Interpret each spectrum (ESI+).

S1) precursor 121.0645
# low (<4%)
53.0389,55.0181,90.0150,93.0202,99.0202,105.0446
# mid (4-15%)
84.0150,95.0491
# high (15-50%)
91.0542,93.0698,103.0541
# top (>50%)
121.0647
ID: Composition C8H9O+; not identified further. It comes off at 102 s.

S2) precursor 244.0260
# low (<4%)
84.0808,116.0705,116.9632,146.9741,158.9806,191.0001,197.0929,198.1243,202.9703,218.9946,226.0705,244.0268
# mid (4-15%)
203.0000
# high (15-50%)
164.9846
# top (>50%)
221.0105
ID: Unassigned. It comes off at 98 s.

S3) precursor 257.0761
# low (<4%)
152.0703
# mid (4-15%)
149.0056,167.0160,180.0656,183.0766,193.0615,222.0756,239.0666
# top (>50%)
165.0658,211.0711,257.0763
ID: C10H13N2O6+; most likely C10H12N2O6 as [M+H]+. No structure assigned. It comes off at 122 s.

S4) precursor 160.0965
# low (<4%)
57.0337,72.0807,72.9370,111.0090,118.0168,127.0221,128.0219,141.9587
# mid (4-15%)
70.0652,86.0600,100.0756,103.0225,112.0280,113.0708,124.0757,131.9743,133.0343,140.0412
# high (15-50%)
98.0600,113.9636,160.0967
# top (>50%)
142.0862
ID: Fragments: 142.0862 C7H12NO2+, 124.0757 C7H10NO+, 98.0600 C5H8NO+. C7H14NO3+; most likely C7H13NO3 as [M+H]+. No structure assigned. Likely class: Pyrrolidines. It comes off at 110 s.
Ranked candidates for C7H13NO3 [M+H]+: 1-(2,3-dihydroxypropyl)pyrrolidin-2-one, O=C1CCCN1CC(O)CO (in silico), p=0.17; something else, p=0.83

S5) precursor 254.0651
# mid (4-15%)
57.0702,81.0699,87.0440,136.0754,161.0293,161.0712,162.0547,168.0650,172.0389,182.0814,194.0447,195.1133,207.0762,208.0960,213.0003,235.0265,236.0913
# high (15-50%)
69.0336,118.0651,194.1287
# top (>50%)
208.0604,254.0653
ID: Main product ions: 208.0604 C10H10NO4+, 118.0651 C8H8N+, 69.0336 C4H5O+. C11H12NO6+; most likely C11H11NO6 as [M+H]+. No structure assigned. It comes off at 115 s.

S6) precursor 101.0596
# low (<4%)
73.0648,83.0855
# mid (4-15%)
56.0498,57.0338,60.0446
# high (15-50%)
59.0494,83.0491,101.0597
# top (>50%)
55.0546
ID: Main product ions: 83.0491 C5H7O+, 59.0494 C3H7O+, 57.0338 C3H5O+, 55.0546 C4H7+. Composition C5H9O2+; not identified further. Likely class: Lactones. It comes off at 129 s.

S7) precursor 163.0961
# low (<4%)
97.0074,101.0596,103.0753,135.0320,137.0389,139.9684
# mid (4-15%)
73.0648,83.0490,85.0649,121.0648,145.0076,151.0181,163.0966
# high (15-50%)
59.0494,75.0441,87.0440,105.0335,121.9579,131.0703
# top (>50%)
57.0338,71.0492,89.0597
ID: C7H15O4+; most likely C7H14O4 as [M+H]+. No structure assigned. It comes off at 111 s.

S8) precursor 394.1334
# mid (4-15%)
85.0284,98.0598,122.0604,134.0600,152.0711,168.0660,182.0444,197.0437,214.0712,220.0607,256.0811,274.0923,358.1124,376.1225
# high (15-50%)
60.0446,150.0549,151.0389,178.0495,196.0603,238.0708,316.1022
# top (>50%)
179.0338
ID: Composition C15H24NO11+; not identified further. It comes off at 110 s.

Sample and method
Source: Gorilla gorilla
Acquired on: Q Exactive
This injection: material: feces; method: LC-MS/MS, Q Exactive, DDA; extract: 50% methanol
Title: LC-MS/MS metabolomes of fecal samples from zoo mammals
